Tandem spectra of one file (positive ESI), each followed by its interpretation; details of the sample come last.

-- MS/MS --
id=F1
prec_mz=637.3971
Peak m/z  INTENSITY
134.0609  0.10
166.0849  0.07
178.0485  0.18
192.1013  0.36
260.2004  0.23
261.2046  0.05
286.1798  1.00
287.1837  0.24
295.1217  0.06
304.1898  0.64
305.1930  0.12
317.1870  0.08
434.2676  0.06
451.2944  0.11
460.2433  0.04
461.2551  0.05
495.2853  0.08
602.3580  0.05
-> No annotation. RT = 344 s

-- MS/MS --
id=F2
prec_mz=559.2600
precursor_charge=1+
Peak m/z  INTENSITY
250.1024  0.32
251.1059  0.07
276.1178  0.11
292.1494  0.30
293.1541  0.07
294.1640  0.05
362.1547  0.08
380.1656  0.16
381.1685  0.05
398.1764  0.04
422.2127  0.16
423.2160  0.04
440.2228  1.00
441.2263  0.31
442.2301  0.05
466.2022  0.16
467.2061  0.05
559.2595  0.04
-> Likely formula C33H35FN2O5 ([M+H]+, ion C33H36FN2O5+). Class: Pyrroles. (p = 1.00). RT = 347 s.
Peak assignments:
m/z 559.2595 precursor
m/z 466.2022 C27H29FNO5+
m/z 440.2228 C26H31FNO4+
m/z 422.2127 C26H29FNO3+
m/z 398.1764 C23H25FNO4+
m/z 380.1656 C23H23FNO3+
m/z 362.1547 C23H21FNO2+
m/z 294.1640 C20H21FN+
m/z 292.1494 C20H19FN+
m/z 276.1178 C19H15FN+
m/z 250.1024 C17H13FN+

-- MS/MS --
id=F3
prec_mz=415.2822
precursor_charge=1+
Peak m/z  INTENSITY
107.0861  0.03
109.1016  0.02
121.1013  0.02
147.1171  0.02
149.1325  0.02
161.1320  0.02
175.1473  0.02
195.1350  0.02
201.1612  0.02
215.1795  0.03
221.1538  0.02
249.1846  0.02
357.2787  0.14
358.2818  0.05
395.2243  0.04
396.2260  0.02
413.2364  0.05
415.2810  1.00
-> ChenoDeoxyCholic acid, CC(CCC(=O)O)C1CCC2C3C(O)CC4CC(O)CCC4(C)C3CCC12C or a close isomer (C24H40O4, [M+Na]+). (p = 0.93). RT = 354 s.
Ranked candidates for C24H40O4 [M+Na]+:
Deoxycholic acid, CC(CCC(=O)O)C1CCC2C3CCC4CC(O)CCC4(C)C3CC(O)C12C 0.30
ChenoDeoxyCholic acid, CC(CCC(=O)O)C1CCC2C3C(O)CC4CC(O)CCC4(C)C3CCC12C 0.06
CC(CCC(=O)O)C1CCC2C3CCC4CC(O)CCC4(C)C3C(O)CC12C 0.05
Hyodeoxycholic acid, CC(CCC(=O)O)C1CCC2C3CC(O)C4CC(O)CCC4(C)C3CCC12C 0.03
something else 0.56
Peak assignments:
m/z 415.2810 precursor
m/z 357.2787 C24H37O2+
m/z 249.1846 C16H25O2+
m/z 221.1538 C14H21O2+
m/z 215.1795 C16H23+
m/z 195.1350 C10H20NaO2+
m/z 175.1473 C13H19+
m/z 161.1320 C12H17+
m/z 149.1325 C11H17+
m/z 147.1171 C11H15+
m/z 121.1013 C9H13+
m/z 109.1016 C8H13+
m/z 107.0861 C8H11+

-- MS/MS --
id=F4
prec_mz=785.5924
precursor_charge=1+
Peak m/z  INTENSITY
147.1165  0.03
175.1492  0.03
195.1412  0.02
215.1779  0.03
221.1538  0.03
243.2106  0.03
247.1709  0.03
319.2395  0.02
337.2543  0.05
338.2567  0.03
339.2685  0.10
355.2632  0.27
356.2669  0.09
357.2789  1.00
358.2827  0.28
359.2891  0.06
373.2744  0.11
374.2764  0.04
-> Composition C48H81O8+; not identified further. (p = 1.00). RT = 356 s.
Ranked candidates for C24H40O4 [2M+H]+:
Deoxycholic acid, CC(CCC(=O)O)C1CCC2C3CCC4CC(O)CCC4(C)C3CC(O)C12C 0.30
ChenoDeoxyCholic acid, CC(CCC(=O)O)C1CCC2C3C(O)CC4CC(O)CCC4(C)C3CCC12C 0.13
Hyodeoxycholic acid, CC(CCC(=O)O)C1CCC2C3CC(O)C4CC(O)CCC4(C)C3CCC12C 0.05
CC(CCC(=O)O)C1CCC2C3CCC4CC(O)CCC4(C)C3C(O)CC12C 0.04
1beta,3alpha-Dihydroxy-5beta-cholan-24-oic Acid, CC(CCC(=O)O)C1CCC2C3CCC4CC(O)CC(O)C4(C)C3CCC12C 0.03
something else 0.45
Peak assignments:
m/z 357.2789 C24H37O2+
m/z 355.2632 C24H35O2+
m/z 339.2685 C24H35O+

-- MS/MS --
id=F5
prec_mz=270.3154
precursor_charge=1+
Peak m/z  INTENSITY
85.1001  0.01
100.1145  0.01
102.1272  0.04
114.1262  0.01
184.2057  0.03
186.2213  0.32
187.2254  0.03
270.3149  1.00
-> Composition C18H40N+; not identified further. (p = 1.00). RT = 357 s.
Peak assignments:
m/z 270.3149 precursor
m/z 186.2213 C12H28N+
m/z 184.2057 C12H26N+
m/z 102.1272 C6H16N+
m/z 85.1001 C6H13+

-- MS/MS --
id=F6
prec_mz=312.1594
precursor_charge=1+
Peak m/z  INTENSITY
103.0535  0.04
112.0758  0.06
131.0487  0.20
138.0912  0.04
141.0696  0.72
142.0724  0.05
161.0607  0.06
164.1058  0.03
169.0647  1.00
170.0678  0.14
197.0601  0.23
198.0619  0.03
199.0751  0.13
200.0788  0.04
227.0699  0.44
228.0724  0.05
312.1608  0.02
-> Composition C19H22NO3+; not identified further. (p = 1.00). RT = 358 s.
Peak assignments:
m/z 312.1608 precursor
m/z 227.0699 C14H11O3+
m/z 199.0751 C13H11O2+
m/z 197.0601 C13H9O2+
m/z 169.0647 C12H9O+
m/z 141.0696 C11H9+
m/z 131.0487 C9H7O+
m/z 112.0758 C6H10NO+
m/z 103.0535 C8H7+

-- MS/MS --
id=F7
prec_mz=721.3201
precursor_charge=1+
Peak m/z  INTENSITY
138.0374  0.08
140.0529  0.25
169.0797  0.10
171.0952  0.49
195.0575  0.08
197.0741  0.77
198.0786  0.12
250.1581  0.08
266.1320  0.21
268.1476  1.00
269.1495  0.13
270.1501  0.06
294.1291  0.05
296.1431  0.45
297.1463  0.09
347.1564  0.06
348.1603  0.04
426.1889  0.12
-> [M+H]+ of Ritonavir (C37H48N6O5S2); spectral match. N(C(=O)N(C)Cc1csc(C(C)C)n1)C(C(=O)NC(Cc1ccccc1)CC(O)C(Cc1ccccc1)NC(=O)OCc1cncs1)C(C)C. RT = 362 s.
Peak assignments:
m/z 268.1476 C13H22N3OS+ from *C(NC(=O)N(C)Cc1csc(C(C)C)n1)C(C)C
m/z 197.0741 C9H13N2OS+ from *C(=O)N(C)Cc1csc(C(C)C)n1
m/z 171.0952 C8H15N2S+ from *N(C)Cc1csc(C(C)C)n1
m/z 169.0797 C8H13N2S+ from *N(C)Cc1csc(C(C)C)n1
m/z 140.0529 C7H10NS+ from *Cc1csc(C(C)C)n1

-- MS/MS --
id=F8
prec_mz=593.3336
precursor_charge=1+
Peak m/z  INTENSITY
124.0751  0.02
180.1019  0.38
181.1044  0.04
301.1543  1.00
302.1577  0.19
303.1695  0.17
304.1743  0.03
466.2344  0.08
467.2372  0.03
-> Likely formula C33H44N4O6 ([M+H]+, ion C33H45N4O6+). (p = 0.98). RT = 392 s.
Ranked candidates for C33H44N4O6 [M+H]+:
Urobilinogen, CCC1=C(C)C(Cc2[nH]c(Cc3[nH]c(CC4NC(=O)C(C)=C4CC)c(C)c3CCC(=O)O)c(CCC(=O)O)c2C)NC1=O 0.45
something else 0.55
Peak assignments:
m/z 303.1695 C17H23N2O3+
m/z 301.1543 C17H21N2O3+
m/z 180.1019 C10H14NO2+

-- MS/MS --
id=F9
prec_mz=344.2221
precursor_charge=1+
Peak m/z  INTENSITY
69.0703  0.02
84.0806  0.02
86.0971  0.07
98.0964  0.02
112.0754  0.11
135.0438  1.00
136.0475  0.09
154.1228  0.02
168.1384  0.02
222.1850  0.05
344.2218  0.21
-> Level 2: Piperolein B | C21H29NO3 | [M+H]+ | O=C(CCCCCCC=Cc1ccc2c(c1)OCO2)N1CCCCC1. RT = 406 s.
Peak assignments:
m/z 344.2218 precursor
m/z 222.1850 C14H24NO+ from *C=CCCCCCCC(=O)N1CCCCC1
m/z 154.1228 C9H16NO+ from *CCCC(=O)N1CCCCC1
m/z 135.0438 C8H7O2+
m/z 112.0754 C6H10NO+ from *C(=O)N1CCCCC1
m/z 98.0964 C6H12N+
m/z 86.0971 C5H12N+ from *N1CCCCC1
m/z 84.0806 C5H10N+ tetrahydropyridinium (piperidine type)

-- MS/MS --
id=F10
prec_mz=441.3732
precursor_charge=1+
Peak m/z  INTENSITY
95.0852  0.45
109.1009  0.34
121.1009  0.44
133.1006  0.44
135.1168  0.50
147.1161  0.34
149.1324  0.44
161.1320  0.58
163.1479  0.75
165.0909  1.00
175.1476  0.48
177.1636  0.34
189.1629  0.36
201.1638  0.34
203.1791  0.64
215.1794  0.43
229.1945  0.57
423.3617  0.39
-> Composition C30H49O2+; not identified further. (p = 1.00). RT = 434 s.
Peak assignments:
m/z 423.3617 C30H47O+
m/z 229.1945 C17H25+
m/z 215.1794 C16H23+
m/z 203.1791 C15H23+
m/z 201.1638 C15H21+
m/z 189.1629 C14H21+
m/z 177.1636 C13H21+
m/z 175.1476 C13H19+
m/z 165.0909 C10H13O2+
m/z 163.1479 C12H19+
m/z 161.1320 C12H17+
m/z 149.1324 C11H17+
m/z 147.1161 C11H15+
m/z 135.1168 C10H15+
m/z 133.1006 C10H13+
m/z 121.1009 C9H13+
m/z 109.1009 C8H13+
m/z 95.0852 C7H11+

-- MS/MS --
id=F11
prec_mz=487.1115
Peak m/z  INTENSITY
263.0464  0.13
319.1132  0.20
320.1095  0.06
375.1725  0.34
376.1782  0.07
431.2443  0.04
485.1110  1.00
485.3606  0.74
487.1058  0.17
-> Unknown. RT = 456 s

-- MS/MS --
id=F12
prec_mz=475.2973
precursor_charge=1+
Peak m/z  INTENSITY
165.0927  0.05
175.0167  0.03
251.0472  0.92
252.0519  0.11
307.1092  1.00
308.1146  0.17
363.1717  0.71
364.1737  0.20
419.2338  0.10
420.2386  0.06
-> Likely formula C28H43O4P ([M+H]+, ion C28H44O4P+). (p = 0.90). RT = 468 s.
Ranked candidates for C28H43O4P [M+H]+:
bis(2,4-ditert-butylphenyl) hydrogen phosphate, CC(C)(C)c1ccc(OP(=O)(O)Oc2ccc(C(C)(C)C)cc2C(C)(C)C)c(C(C)(C)C)c1 0.30
bis(2,6-ditert-butylphenyl) hydrogen phosphate, CC(C)(C)c1cccc(C(C)(C)C)c1OP(=O)(O)Oc1c(C(C)(C)C)cccc1C(C)(C)C 0.07
CC(C)(C)CC(C)(C)c1ccc(OP(=O)(O)Oc2ccc(C(C)(C)CC(C)(C)C)cc2)cc1 0.04
bis(3,5-ditert-butylphenyl) hydrogen phosphate, CC(C)(C)c1cc(OP(=O)(O)Oc2cc(C(C)(C)C)cc(C(C)(C)C)c2)cc(C(C)(C)C)c1 0.03
something else 0.56
Peak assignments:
m/z 419.2338 C24H36O4P+
m/z 363.1717 C20H28O4P+
m/z 307.1092 C16H20O4P+
m/z 251.0472 C12H12O4P+

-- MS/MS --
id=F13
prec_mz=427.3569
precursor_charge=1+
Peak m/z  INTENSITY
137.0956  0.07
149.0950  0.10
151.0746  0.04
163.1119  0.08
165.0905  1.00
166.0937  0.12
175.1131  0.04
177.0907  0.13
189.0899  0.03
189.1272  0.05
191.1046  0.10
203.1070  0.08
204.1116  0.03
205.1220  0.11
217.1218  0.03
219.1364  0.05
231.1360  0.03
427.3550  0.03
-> Composition C29H47O2+; not identified further. Class: Prenol lipids. (p = 0.94). RT = 485 s.
Ranked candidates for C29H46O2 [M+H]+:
CC(C)=CCCC(C)=CCCC(C)CCCC1(C)CCc2c(C)c(O)c(C)c(C)c2O1 0.48
something else 0.52
Peak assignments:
m/z 427.3550 precursor
m/z 205.1220 C13H17O2+
m/z 203.1070 C13H15O2+
m/z 189.1272 C13H17O+
m/z 177.0907 C11H13O2+
m/z 165.0905 C10H13O2+
m/z 163.1119 C11H15O+
m/z 149.0950 C10H13O+
m/z 137.0956 C9H13O+

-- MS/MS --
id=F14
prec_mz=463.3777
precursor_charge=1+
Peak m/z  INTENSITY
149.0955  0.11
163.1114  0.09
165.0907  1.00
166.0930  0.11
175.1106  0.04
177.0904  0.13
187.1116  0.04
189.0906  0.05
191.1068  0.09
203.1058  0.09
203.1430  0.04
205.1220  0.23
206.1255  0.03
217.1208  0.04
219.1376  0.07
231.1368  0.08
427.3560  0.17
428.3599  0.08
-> Likely formula C29H50O4 ([M+H]+, ion C29H51O4+). (p = 0.97). RT = 486 s.
Ranked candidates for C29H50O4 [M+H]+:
Cc1c(C)c2c(c(C)c1O)CCC(C)(CCCC(C)CCCC(C)(O)CCCC(C)(C)O)O2 0.22
Cc1c(C)c2c(c(C)c1O)CCC(C)(CCCC(C)CC(O)CC(C)CCCC(C)(C)O)O2 0.05
CC1=C(C)C(=O)C(CCC(C)(O)CCCC(C)CCCC(C)CCCC(C)CO)=C(C)C1=O 0.04
something else 0.69
Peak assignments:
m/z 427.3560 C29H47O2+
m/z 231.1368 C15H19O2+
m/z 219.1376 C14H19O2+
m/z 205.1220 C13H17O2+
m/z 203.1058 C13H15O2+
m/z 191.1068 C12H15O2+
m/z 189.0906 C12H13O2+
m/z 177.0904 C11H13O2+
m/z 175.1106 C12H15O+
m/z 165.0907 C10H13O2+
m/z 163.1114 C11H15O+
m/z 149.0955 C10H13O+

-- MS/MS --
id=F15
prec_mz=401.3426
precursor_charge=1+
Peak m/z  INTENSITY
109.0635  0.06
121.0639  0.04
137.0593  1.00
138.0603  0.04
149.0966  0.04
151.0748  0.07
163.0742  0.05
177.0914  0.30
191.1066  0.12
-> Composition C27H45O2+; not identified further. (p = 0.99). RT = 492 s.
Ranked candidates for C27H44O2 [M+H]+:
CC(=CCCC1(C)CCc2cc(O)cc(C)c2O1)CCCC(C)CCCC(C)C 0.30
something else 0.70
Peak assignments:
m/z 191.1066 C12H15O2+
m/z 177.0914 C11H13O2+
m/z 163.0742 C10H11O2+
m/z 151.0748 C9H11O2+
m/z 149.0966 C10H13O+
m/z 137.0593 C8H9O2+
m/z 121.0639 C8H9O+

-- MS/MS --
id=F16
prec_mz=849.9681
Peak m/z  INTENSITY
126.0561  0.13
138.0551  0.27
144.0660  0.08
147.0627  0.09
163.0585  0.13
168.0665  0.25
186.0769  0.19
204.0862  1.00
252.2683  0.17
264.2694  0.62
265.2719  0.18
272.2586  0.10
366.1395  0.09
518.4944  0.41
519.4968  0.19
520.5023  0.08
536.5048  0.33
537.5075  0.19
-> Unassigned. RT = 502 s

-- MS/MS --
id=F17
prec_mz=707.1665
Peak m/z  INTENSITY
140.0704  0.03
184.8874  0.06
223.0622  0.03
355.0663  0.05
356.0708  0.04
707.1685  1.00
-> Not annotated. RT = 559 s

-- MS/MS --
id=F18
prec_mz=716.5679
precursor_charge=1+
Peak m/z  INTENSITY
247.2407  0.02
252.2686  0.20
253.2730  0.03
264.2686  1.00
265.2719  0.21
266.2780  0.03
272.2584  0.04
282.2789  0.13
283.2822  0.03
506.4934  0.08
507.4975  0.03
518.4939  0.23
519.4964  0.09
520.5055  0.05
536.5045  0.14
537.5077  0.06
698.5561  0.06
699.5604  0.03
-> Likely formula C40H77NO9 ([M+H]+, ion C40H78NO9+). (p = 1.00). RT = 570 s.
Peak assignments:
m/z 698.5561 C40H76NO8+
m/z 536.5045 C34H66NO3+
m/z 518.4939 C34H64NO2+
m/z 506.4934 C33H64NO2+
m/z 282.2789 C18H36NO+
m/z 272.2584 C16H34NO2+
m/z 264.2686 C18H34N+
m/z 252.2686 C17H34N+

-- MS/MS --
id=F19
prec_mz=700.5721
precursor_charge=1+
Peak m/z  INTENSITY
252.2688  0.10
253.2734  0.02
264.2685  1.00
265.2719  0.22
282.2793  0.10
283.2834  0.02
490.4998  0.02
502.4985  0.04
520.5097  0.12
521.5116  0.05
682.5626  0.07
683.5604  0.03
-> hexosylceramide; HexCer 18:1;O2/16:0; C40H77NO8; [M+H]+. RT = 582 s.
Peak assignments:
m/z 682.5626 C40H76NO7+
m/z 282.2793 C18H36NO+
m/z 264.2685 C18H34N+
m/z 252.2688 C17H34N+

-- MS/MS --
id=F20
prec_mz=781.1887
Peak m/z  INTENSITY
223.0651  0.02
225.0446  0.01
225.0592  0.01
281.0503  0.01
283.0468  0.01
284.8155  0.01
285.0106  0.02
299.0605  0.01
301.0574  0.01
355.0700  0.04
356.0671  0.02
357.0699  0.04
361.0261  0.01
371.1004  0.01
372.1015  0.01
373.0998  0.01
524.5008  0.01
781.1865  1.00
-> Unknown. RT = 584 s

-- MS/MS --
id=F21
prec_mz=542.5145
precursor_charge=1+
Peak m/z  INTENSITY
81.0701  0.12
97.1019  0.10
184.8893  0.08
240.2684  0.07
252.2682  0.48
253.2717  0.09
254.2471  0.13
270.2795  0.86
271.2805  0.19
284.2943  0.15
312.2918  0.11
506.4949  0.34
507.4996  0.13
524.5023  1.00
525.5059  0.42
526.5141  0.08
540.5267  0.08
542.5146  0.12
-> Likely formula C33H67NO4 ([M+H]+, ion C33H68NO4+). (p = 0.96). RT = 590 s.
Peak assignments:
m/z 542.5146 precursor
m/z 524.5023 C33H66NO3+
m/z 284.2943 C18H38NO+
m/z 270.2795 C17H36NO+
m/z 254.2471 C16H32NO+
m/z 252.2682 C17H34N+
m/z 240.2684 C16H34N+
m/z 97.1019 C7H13+
m/z 81.0701 C6H9+

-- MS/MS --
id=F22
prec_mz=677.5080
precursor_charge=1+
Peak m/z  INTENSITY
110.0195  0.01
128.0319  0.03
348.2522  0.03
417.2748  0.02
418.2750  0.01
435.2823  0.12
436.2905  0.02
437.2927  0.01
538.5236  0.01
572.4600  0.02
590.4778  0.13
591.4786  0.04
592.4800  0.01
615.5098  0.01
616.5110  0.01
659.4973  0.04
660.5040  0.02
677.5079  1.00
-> Likely formula C37H70N2O7 ([M+Na]+, ion C37H70N2NaO7+). (p = 0.99). RT = 601 s.
Ranked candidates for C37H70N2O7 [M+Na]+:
CC(C)CCCCCCCCCCCC(=O)OC(CCCCCCCCCCCC(C)C)CC(=O)NCC(=O)NC(CO)C(=O)O 0.48
NAGlySer 15:0/17:0, CCCCCCCCCCCCCCC(=O)OC(CCCCCCCC)CCCCCCCC(=O)NCC(=O)NC(CO)C(=O)O 0.07
CCCC(C)CCCCCCCCCC(CC(=O)NCC(=O)NC(CO)C(=O)O)OC(=O)CCCCCCCCCCCC(C)C 0.05
something else 0.40
Peak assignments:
m/z 677.5079 precursor
m/z 660.5040 C37H69N2NaO6+•
m/z 659.4973 C37H68N2NaO6+
m/z 590.4778 C36H64NO5+
m/z 435.2823 C22H40N2NaO5+
m/z 348.2522 C21H34NO3+
m/z 128.0319 C3H7NNaO3+

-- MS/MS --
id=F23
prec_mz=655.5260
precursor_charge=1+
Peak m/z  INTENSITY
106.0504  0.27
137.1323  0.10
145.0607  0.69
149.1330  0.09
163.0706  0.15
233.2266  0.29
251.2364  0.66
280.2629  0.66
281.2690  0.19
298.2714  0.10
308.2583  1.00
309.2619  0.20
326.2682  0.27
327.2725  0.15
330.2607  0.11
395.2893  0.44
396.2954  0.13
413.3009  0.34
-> Likely formula C37H70N2O7 ([M+H]+, ion C37H71N2O7+). (p = 0.99). RT = 602 s.
Ranked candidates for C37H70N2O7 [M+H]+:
CC(C)CCCCCCCCCCCC(=O)OC(CCCCCCCCCCCC(C)C)CC(=O)NCC(=O)NC(CO)C(=O)O 0.49
NAGlySer 15:0/17:0, CCCCCCCCCCCCCCC(=O)OC(CCCCCCCC)CCCCCCCC(=O)NCC(=O)NC(CO)C(=O)O 0.05
something else 0.46
Peak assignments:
m/z 413.3009 C22H41N2O5+
m/z 395.2893 C22H39N2O4+
m/z 326.2682 C19H36NO3+
m/z 308.2583 C19H34NO2+
m/z 280.2629 C18H34NO+
m/z 251.2364 C17H31O+
m/z 233.2266 C17H29+
m/z 163.0706 C5H11N2O4+
m/z 149.1330 C11H17+
m/z 145.0607 C5H9N2O3+
m/z 137.1323 C10H17+
m/z 106.0504 C3H8NO3+

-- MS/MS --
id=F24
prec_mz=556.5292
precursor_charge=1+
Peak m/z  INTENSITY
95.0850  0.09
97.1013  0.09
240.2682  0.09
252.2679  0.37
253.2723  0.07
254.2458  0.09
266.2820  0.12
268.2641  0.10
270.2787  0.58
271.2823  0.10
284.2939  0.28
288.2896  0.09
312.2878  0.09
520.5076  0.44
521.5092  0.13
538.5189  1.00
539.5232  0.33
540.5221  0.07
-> Likely formula C34H69NO4 ([M+H]+, ion C34H70NO4+). (p = 0.98). RT = 603 s.
Peak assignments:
m/z 538.5189 C34H68NO3+
m/z 520.5076 C34H66NO2+
m/z 288.2896 C17H38NO2+
m/z 284.2939 C18H38NO+
m/z 270.2787 C17H36NO+
m/z 252.2679 C17H34N+
m/z 240.2682 C16H34N+
m/z 97.1013 C7H13+
m/z 95.0850 C7H11+

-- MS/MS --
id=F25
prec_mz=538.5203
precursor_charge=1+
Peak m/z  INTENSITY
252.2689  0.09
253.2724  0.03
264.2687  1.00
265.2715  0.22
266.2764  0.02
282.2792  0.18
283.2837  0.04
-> [M+H]+ of Cer 18:1;O2/16:0, C34H67NO3 (rule-based lipid annotation). RT = 636 s.
Peak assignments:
m/z 282.2792 C18H36NO+
m/z 264.2687 C18H34N+
m/z 252.2689 C17H34N+

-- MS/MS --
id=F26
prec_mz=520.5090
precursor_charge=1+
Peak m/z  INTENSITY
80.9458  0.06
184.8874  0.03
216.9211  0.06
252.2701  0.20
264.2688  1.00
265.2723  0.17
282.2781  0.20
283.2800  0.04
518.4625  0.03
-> Head-group and chain ions give ceramide: Cer 18:1;O2/16:0, C34H67NO3, [M+H-H2O]+. Double-bond positions are not determined. RT = 636 s.
Peak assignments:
m/z 282.2781 C18H36NO+
m/z 264.2688 C18H34N+

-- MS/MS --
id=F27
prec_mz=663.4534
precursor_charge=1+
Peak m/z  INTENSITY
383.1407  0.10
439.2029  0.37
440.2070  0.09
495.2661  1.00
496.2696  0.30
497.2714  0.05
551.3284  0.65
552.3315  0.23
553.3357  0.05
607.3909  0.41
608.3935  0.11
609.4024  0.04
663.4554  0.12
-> Tris(2,4-di-tert-butylphenyl)phosphate, C42H63O4P, [M+H]+, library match (level 2). SMILES CC(C)(C)c1ccc(OP(=O)(Oc2ccc(C(C)(C)C)cc2C(C)(C)C)Oc2ccc(C(C)(C)C)cc2C(C)(C)C)c(C(C)(C)C)c1. RT = 653 s.
Peak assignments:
m/z 663.4554 precursor
m/z 607.3909 C38H56O4P+
m/z 551.3284 C34H48O4P+
m/z 495.2661 C30H40O4P+
m/z 439.2029 C26H32O4P+
m/z 383.1407 C22H24O4P+

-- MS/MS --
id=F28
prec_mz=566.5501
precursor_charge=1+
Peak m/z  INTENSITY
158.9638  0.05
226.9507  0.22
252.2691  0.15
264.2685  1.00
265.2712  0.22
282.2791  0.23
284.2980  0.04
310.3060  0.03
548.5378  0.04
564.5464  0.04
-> ceramide; Cer 18:1;O2/18:0; C36H71NO3; [M+H]+. Double-bond positions are not determined. RT = 678 s.
Peak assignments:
m/z 548.5378 C36H70NO2+
m/z 282.2791 C18H36NO+
m/z 264.2685 C18H34N+
m/z 252.2691 C17H34N+

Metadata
Organism: Homo sapiens
Instrument: maXis
Preparation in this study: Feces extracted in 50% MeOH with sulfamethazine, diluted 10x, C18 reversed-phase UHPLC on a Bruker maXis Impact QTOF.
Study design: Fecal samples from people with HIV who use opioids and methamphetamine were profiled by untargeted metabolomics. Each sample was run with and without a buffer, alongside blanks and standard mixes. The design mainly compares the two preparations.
Extract: 50% methanol
Method: C18 RP-UHPLC, Bruker maXis Impact
Clinical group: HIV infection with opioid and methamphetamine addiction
Material: feces
Study: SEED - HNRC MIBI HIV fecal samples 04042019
